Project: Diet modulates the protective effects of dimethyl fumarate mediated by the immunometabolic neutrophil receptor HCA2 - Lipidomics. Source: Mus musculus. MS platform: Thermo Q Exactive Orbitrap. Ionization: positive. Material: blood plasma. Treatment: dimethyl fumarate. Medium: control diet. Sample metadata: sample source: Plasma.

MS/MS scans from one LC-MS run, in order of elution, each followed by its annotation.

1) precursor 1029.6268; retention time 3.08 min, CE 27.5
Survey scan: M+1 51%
{86.0967, 110} "C5H12N+"
{91.9490, 59}
{104.1073, 999} "C5H14NO+"
{184.0739, 39}
{475.2233, 440}
{534.2975, 287}
Interpretation: Ion formula C48H100KN2O14P2+; adduct and structure open. Another ion of the same compound would help confirm this. Confidence 0.95.

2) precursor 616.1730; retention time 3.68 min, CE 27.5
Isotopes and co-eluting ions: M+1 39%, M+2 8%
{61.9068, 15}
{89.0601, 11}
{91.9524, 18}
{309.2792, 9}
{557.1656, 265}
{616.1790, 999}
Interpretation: Unknown.

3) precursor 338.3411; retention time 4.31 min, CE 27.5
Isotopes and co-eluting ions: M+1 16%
{57.0705, 415} "C4H9+"
{60.0153, 173}
{69.0703, 399} "C5H9+"
{81.0706, 205} "C6H9+"
{83.0858, 380} "C6H11+"
{91.9507, 277}
{95.0858, 273} "C7H11+"
{97.0651, 394} "C6H9O+"
{97.1017, 537} "C7H13+"
{109.1022, 214} "C8H13+"
{111.1171, 365} "C8H15+"
{121.1021, 219} "C9H13+"
{135.1173, 290} "C10H15+"
{137.1332, 240} "C10H17+"
{177.1641, 257} "C13H21+"
{244.2396, 201}
{303.3058, 396} "C22H39+"
{338.3405, 999} "C22H44NO+ (precursor)"
Interpretation: Ion formula C22H44NO+; adduct and structure open. Likely class: Fatty Acyls. Confidence 1.00.

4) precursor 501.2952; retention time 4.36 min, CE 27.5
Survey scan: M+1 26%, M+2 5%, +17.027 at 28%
{82.0531, 112}
{91.9494, 224}
{146.9829, 480} "C2H5NaO4P+"
{176.1342, 145}
{271.7721, 133}
{355.3206, 281} "C22H43O3+"
{370.1217, 143}
{453.1353, 144}
{466.4194, 113}
{501.2940, 999} "C24H47NaO7P+ (precursor)"
Interpretation: Ion formula C24H47NaO7P+; adduct and structure open. Another ion of the same compound would help confirm this. Confidence 0.98.

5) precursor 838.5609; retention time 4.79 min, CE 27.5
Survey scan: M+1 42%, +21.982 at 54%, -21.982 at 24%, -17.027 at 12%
{66.9491, 37}
{86.0970, 95} "C5H12N+"
{89.0599, 207}
{91.9508, 120}
{133.0869, 106}
{167.0376, 41}
{177.1142, 43}
{184.0740, 999} "C5H15NO4P+"
{309.2800, 92} "C20H37O2+"
{420.5029, 47}
{493.4532, 44}
{511.5180, 37}
{655.4913, 75}
{657.2611, 41}
{733.3363, 50}
Interpretation: Ion formula C46H81NO10P+; adduct and structure open. Likely class: Glycerophospholipids. Confidence 0.95.

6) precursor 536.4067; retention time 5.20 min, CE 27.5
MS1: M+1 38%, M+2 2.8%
{64.9703, 38}
{86.0967, 255} "C5H12N+"
{91.9503, 183}
{104.1074, 972} "C5H14NO+"
{125.0008, 74} "C2H6O4P+"
{181.0271, 202} "C5H10O5P+"
{184.0738, 290} "C5H15NO4P+"
{240.1008, 253} "C8H19NO5P+"
{445.1859, 41}
{497.6533, 53}
{508.5249, 45}
{536.4089, 999} "C28H59NO6P+ (precursor)"
Interpretation: C28H59NO6P+; most likely C28H58NO6P as [M+H]+. No structure assigned. Likely class: Glycerophospholipids. Confidence 0.94.

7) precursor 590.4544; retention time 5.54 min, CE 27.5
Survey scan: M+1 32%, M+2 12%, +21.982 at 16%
{86.0966, 70} "C5H12N+"
{91.9532, 128}
{104.1073, 999} "C5H14NO+"
{125.0001, 35}
{184.0745, 155} "C5H15NO4P+"
{590.4607, 151} "C32H65NO6P+ (precursor)"
Interpretation: Ion formula C32H65NO6P+; adduct and structure open. Likely class: Glycerophospholipids. Confidence 0.98.

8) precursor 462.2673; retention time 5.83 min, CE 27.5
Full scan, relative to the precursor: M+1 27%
{85.0652, 95} "C5H9O+"
{91.9489, 155}
{91.9539, 130}
{126.0223, 845} "C2H8NO3S+"
{147.1176, 121} "C11H15+"
{159.1173, 338} "C12H15+"
{161.1331, 297} "C12H17+"
{173.1328, 107} "C13H17+"
{175.1490, 130} "C13H19+"
{185.1325, 190} "C14H17+"
{199.1486, 235} "C15H19+"
{208.0641, 427} "C7H14NO4S+"
{213.1641, 194} "C16H21+"
{227.1435, 122} "C16H19O+"
{241.1961, 98}
{319.2432, 405} "C24H31+"
{337.2540, 789} "C24H33O+"
{462.2671, 999} "C26H40NO4S+ (precursor)"
Interpretation: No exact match. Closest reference: taurohyocholic acid, CC(CCC(=O)NCCS(=O)(=O)O)C1CCC2C3C(O)C(O)C4CC(O)CCC4(C)C3CCC12C ([M+H-2H2O]+ 480.2778), shifted by -18.0106 (-H2O). That gives C26H40NO4S+. Treat the relationship as a lead only.

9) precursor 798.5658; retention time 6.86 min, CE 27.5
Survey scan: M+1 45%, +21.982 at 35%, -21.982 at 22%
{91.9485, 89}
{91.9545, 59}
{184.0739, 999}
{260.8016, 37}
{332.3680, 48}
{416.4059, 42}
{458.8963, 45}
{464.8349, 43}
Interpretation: Ion formula C42H82NNaO9P+; adduct and structure open. Likely class: Glycerophospholipids. Another ion of the same compound would help confirm this. Confidence 0.90.

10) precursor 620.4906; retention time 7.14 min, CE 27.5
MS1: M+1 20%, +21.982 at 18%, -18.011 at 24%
{91.9537, 224}
{124.0069, 239} "C2H6NO3S+"
{125.0789, 87}
{135.0394, 76}
{348.2574, 999} "C18H38NO3S+"
{366.2694, 443} "C18H40NO4S+"
{461.9421, 79}
{584.4669, 125}
Interpretation: C34H70NO6S+; most likely C34H69NO6S as [M+H]+. No structure assigned. Likely class: Fatty Acyls. Confidence 0.94.
Chance of each structure for C34H69NO6S [M+H]+: 21% CCCCCCCCCCCCCCCC(O)C(CS(=O)(=O)O)NC(=O)C(O)CCCCCCCCCCCCCC; 4% CC(C)CCCCCCCCCCCCC(O)C(CS(=O)(=O)O)NC(=O)C(O)CCCCCCCCCCCC(C)C (in silico); 75% something else

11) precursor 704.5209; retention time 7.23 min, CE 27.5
{86.0966, 40} "C5H12N+"
{184.0740, 999} "C5H15NO4P+"
{185.0780, 110}
{186.0786, 108}
Interpretation: C38H75NO8P+; most likely C38H74NO8P as [M+H]+. No structure assigned. Confidence 0.99.

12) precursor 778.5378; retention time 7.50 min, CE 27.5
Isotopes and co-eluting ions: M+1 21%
{86.0968, 95} "C5H12N+"
{91.9490, 187}
{91.9552, 107}
{94.8893, 42}
{146.9822, 177}
{184.0739, 999} "C5H15NO4P+"
{185.0788, 49}
{251.2679, 46}
{258.8997, 57}
{315.2154, 55} "C17H31O5+"
{330.0027, 51}
{567.1489, 52}
{595.4623, 111}
{612.0243, 56}
{678.7971, 58}
{753.4191, 67}
Interpretation: C44H77NO8P+; most likely C44H76NO8P as [M+H]+. No structure assigned. Likely class: Glycerophospholipids. Confidence 1.00.

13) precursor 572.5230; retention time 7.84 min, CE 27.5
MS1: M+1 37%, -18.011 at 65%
{60.0449, 999} "C2H6NO+"
{72.0451, 68} "C3H6NO+"
{91.9502, 205}
{91.9552, 92}
{205.9885, 85}
{242.0378, 79}
{244.9041, 80}
{252.2683, 125} "C17H34N+"
{264.2691, 420} "C18H34N+"
{264.7987, 79}
{265.2549, 136} "C18H33O+"
{272.2585, 109} "C16H34NO2+"
{282.2799, 948} "C18H36NO+"
{282.3049, 85}
{300.2909, 397} "C18H38NO2+"
{536.5100, 127}
{554.5150, 562} "C34H68NO4+"
Interpretation: Ion formula C34H70NO5+; adduct and structure open. Likely class: Sphingolipids. Confidence 1.00.

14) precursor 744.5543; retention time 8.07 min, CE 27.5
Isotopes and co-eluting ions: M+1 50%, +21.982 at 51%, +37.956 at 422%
{91.9504, 87}
{184.0740, 999} "C5H15NO4P+"
Interpretation: C41H79NO8P+; most likely C41H78NO8P as [M+H]+. No structure assigned. Likely class: Glycerophospholipids. Confidence 0.91.

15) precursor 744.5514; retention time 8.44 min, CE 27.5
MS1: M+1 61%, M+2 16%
{86.0966, 39}
{184.0740, 999} "C5H15NO4P+"
Interpretation: C41H79NO8P+; most likely C41H78NO8P as [M+H]+. No structure assigned. Likely class: Glycerophospholipids. Confidence 0.92.

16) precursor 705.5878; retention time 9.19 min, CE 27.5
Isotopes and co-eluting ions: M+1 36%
{86.0966, 35}
{184.0740, 999} "C5H15NO4P+"
Interpretation: Ion formula C39H82N2O6P+; adduct and structure open. Confidence 1.00.

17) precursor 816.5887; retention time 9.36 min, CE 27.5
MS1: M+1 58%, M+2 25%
{86.0966, 56} "C5H12N+"
{184.0739, 999} "C5H15NO4P+"
Interpretation: C48H83NO7P+; most likely C48H82NO7P as [M+H]+. No structure assigned. Likely class: Glycerophospholipids. Confidence 0.94.

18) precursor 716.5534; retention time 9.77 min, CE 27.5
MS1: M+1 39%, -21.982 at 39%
{86.0965, 31}
{91.9483, 32}
{146.9832, 35}
{184.0738, 999} "C5H15NO4P+"
{575.5048, 157} "C37H67O4+"
Interpretation: C40H79NO7P+; most likely C40H78NO7P as [M+H]+. No structure assigned. Likely class: Glycerophospholipids. Confidence 0.93.

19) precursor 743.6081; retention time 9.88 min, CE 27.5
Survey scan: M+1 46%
{81.0704, 31}
{86.0964, 33}
{91.9497, 150}
{91.9559, 34}
{184.0740, 999} "C5H15NO4P+"
{602.5222, 75}
Interpretation: sphingomyelin; SM 37:2;O2; C42H83N2O6P; [M+H]+. Sum composition; the individual chains are not resolved.

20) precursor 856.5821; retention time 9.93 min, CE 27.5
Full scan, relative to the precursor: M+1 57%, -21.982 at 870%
{77.0046, 62}
{86.0967, 378} "C5H12N+"
{87.8808, 69}
{91.9507, 518}
{146.9822, 783} "C2H5NaO4P+"
{184.0741, 140}
{309.2807, 74} "C20H37O2+"
{334.3225, 76}
{507.2747, 70}
{651.5334, 97}
{673.5167, 999}
{729.4796, 92}
{769.4799, 101} "C43H71NaO8P+"
{797.5133, 132} "C45H75NaO8P+"
Interpretation: [M+Na]+ of PC 40:6, C48H84NO8P. Confidence 0.91.

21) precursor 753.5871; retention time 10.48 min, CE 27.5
{86.0966, 95} "C5H12N+"
{146.9821, 58} "C2H5NaO4P+"
{184.0739, 999}
{570.5239, 218}
{694.5161, 75} "C38H74NNaO6P+"
Interpretation: Ion formula C41H83N2NaO6P+; adduct and structure open. Likely class: Sphingolipids. Confidence 0.91.

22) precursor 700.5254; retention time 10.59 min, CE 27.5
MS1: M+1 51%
{55.0549, 33}
{67.0546, 90} "C5H7+"
{69.0701, 76} "C5H9+"
{81.0702, 87} "C6H9+"
{83.0858, 68} "C6H11+"
{91.9482, 135}
{91.9548, 108}
{95.0861, 94} "C7H11+"
{97.1017, 42} "C7H13+"
{107.0856, 32}
{109.1012, 67} "C8H13+"
{123.1174, 67} "C9H15+"
{135.1166, 32}
{266.2852, 103} "C18H36N+"
{337.2336, 55}
{337.2747, 999} "C21H37O3+"
{364.2612, 216} "C18H39NO4P+"
{382.8698, 36}
Interpretation: Ion formula C39H75NO7P+; adduct and structure open. Likely class: Glycerophospholipids. Confidence 1.00.

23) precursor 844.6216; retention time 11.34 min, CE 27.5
{86.0966, 35}
{91.9520, 241}
{184.0740, 999} "C5H15NO4P+"
{199.8775, 32}
{326.2335, 31}
{567.7139, 35}
{799.4791, 37}
Interpretation: ether phosphatidylcholine; PC O-42:8; C50H86NO7P; [M+H]+.

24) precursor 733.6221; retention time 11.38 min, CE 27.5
{91.9533, 145}
{184.0740, 999} "C5H15NO4P+"
{204.9561, 43}
{253.9761, 47}
{565.0117, 52}
{715.5166, 48}
Interpretation: sphingomyelin; SM 36:0;O2; C41H85N2O6P; [M+H]+.

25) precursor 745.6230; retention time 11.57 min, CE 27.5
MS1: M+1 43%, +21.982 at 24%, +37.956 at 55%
{81.0702, 38}
{86.0966, 47} "C5H12N+"
{95.0859, 36}
{184.0740, 999} "C5H15NO4P+"
{604.5402, 182}
Interpretation: Level 3: SM 37:1;O2 | C42H85N2O6P | [M+H]+.

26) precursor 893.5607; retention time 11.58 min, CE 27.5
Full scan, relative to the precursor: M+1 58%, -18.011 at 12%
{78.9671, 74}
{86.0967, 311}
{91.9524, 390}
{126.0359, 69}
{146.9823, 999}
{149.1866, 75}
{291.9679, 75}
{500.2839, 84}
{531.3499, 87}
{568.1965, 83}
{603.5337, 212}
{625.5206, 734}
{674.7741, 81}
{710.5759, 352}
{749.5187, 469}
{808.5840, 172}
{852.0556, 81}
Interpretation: Unknown.

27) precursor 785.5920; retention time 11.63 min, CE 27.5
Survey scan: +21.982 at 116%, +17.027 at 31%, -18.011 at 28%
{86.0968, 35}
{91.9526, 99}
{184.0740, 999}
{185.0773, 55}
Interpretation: Unknown.

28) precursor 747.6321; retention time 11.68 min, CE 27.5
{70.8841, 31}
{71.0860, 34}
{81.0705, 58} "C6H9+"
{86.0968, 43} "C5H12N+"
{91.9503, 120}
{95.0865, 44} "C7H11+"
{184.0741, 999} "C5H15NO4P+"
{185.0779, 256}
{186.0789, 93}
{257.1768, 31}
{605.5432, 38}
{606.5444, 141}
Interpretation: C42H88N2O6P+; most likely C42H87N2O6P as [M+H]+. No structure assigned. Confidence 0.96.

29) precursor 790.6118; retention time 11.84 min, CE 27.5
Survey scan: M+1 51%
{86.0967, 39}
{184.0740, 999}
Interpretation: No confident match or formula.
